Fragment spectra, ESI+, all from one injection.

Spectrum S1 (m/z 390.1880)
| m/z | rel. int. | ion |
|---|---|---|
| 201.124 | 100 | C9H17N2O3+ |
| 156.102 | 37 | C8H14NO2+ |
| 144.066 | 29 | C6H10NO3+ |
| 162.077 | 26 | C6H12NO4+ |
| 86.097 | 20 | C5H12N+ |
| 141.102 | 16 | C7H13N2O+ |
| 202.127 | 10 |  |
| 102.056 | 8 | C4H8NO2+ |
| 84.046 | 7 |  |
| 183.113 | 6 | C9H15N2O2+ |
| 184.097 | 5 | C9H14NO3+ |
| 166.088 | 4 |  |
| 133.062 | 3 |  |
| 157.105 | 3 |  |
| 215.139 | 3 |  |
What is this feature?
Likely formula C16H27N3O8 ([M+H]+, ion C16H28N3O8+). It comes off at 2.2 min.

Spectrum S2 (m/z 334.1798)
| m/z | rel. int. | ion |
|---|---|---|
| 201.124 | 100 | C9H17N2O3+ |
| 86.097 | 83 | C5H12N+ |
| 157.135 | 42 | C8H17N2O+ |
| 156.102 | 37 | C8H14NO2+ |
| 144.067 | 31 | C6H10NO3+ |
| 173.128 | 19 | C8H17N2O2+ |
| 141.101 | 15 |  |
| 143.117 | 14 |  |
| 202.125 | 13 |  |
| 183.113 | 9 | C9H15N2O2+ |
| 184.096 | 9 |  |
| 150.059 | 9 | C5H12NO2S+ |
| 162.077 | 8 | C6H12NO4+ |
| 138.090 | 6 |  |
| 128.107 | 6 | C7H14NO+ |
| 158.137 | 6 |  |
| 102.056 | 5 | C4H8NO2+ |
| 104.052 | 5 | C4H10NS+ |
Best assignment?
Likely formula C14H27N3O4S ([M+H]+, ion C14H28N3O4S+). It comes off at 2.3 min.
Structure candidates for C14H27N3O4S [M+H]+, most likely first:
Ala-Ile-Met, CCC(C)C(NC(=O)C(C)N)C(=O)NC(CCSC)C(=O)O, p=10%
Ile-Ala-Met, CCC(C)C(N)C(=O)NC(C)C(=O)NC(CCSC)C(=O)O, p=4%
not listed, p=86%

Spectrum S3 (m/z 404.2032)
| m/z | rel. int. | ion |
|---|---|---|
| 215.139 | 100 | C10H19N2O3+ |
| 197.129 | 70 | C10H17N2O2+ |
| 144.065 | 58 |  |
| 162.076 | 56 | C6H12NO4+ |
| 86.097 | 48 | C5H12N+ |
| 84.046 | 27 |  |
| 129.065 | 23 |  |
| 102.055 | 20 | C4H8NO2+ |
| 129.101 | 20 |  |
| 170.118 | 18 | C9H16NO2+ |
| 203.102 | 14 |  |
| 159.091 | 14 | C10H11N2+ |
| 198.132 | 11 |  |
| 216.145 | 9 |  |
| 193.121 | 8 |  |
| 240.136 | 7 |  |
| 70.066 | 7 | C4H8N+ |
| 183.150 | 7 | C10H19N2O+ |
Best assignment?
Likely formula C17H29N3O8 ([M+H]+, ion C17H30N3O8+). It comes off at 2.2 min.

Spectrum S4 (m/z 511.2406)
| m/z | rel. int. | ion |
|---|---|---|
| 182.082 | 100 | C9H12NO3+ |
| 229.118 | 85 | C10H17N2O4+ |
| 283.129 | 80 | C13H19N2O5+ |
| 201.124 | 65 | C9H17N2O3+ |
| 380.147 | 62 | C17H22N3O7+ |
| 189.088 | 47 | C7H13N2O4+ |
| 144.067 | 46 | C6H10NO3+ |
| 136.076 | 46 |  |
| 86.098 | 46 | C5H12N+ |
| 217.082 | 41 | C8H13N2O5+ |
| 165.055 | 31 | C9H9O3+ |
| 265.119 | 24 | C13H17N2O4+ |
| 237.123 | 20 | C12H17N2O3+ |
| 183.086 | 20 |  |
| 330.166 | 18 | C14H24N3O6+ |
| 284.132 | 15 |  |
| 293.113 | 13 | C14H17N2O5+ |
| 183.113 | 13 | C9H15N2O2+ |
Which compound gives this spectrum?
Likely formula C23H34N4O9 ([M+H]+, ion C23H35N4O9+). Likely class: Polypeptides. It comes off at 2.2 min.

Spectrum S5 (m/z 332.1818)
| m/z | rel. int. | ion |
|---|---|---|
| 201.124 | 100 | C9H17N2O3+ |
| 86.098 | 67 |  |
| 143.119 | 56 | C7H15N2O+ |
| 144.065 | 46 | C6H10NO3+ |
| 120.082 | 24 |  |
| 141.102 | 23 | C7H13N2O+ |
| 136.076 | 22 |  |
| 162.076 | 21 | C6H12NO4+ |
| 156.102 | 20 | C8H14NO2+ |
| 110.071 | 19 | C5H8N3+ |
| 84.045 | 12 | C4H6NO+ |
| 121.083 | 10 |  |
| 157.135 | 10 | C8H17N2O+ |
| 183.115 | 10 |  |
| 184.098 | 9 | C9H14NO3+ |
| 202.128 | 9 |  |
| 102.056 | 8 | C4H8NO2+ |
| 155.115 | 7 |  |
What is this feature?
Likely formula C14H25N3O6 ([M+H]+, ion C14H26N3O6+). It comes off at 2.3 min.

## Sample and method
Source given for the study: food metagenome
MS platform: maXis
Study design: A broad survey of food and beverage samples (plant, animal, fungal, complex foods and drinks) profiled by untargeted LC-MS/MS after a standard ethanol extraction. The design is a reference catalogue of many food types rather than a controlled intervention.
Run details: extract: ethanol-water (19:1); material: Kiwi_fruit_raw; food category: food_source_plant; method: C18 reverse phase UHPLC, ESI positive, Bruker maXis impact HD; setting: solid material, frozen
Study: GFOP - Food - Beverage - Data set 1
Tags: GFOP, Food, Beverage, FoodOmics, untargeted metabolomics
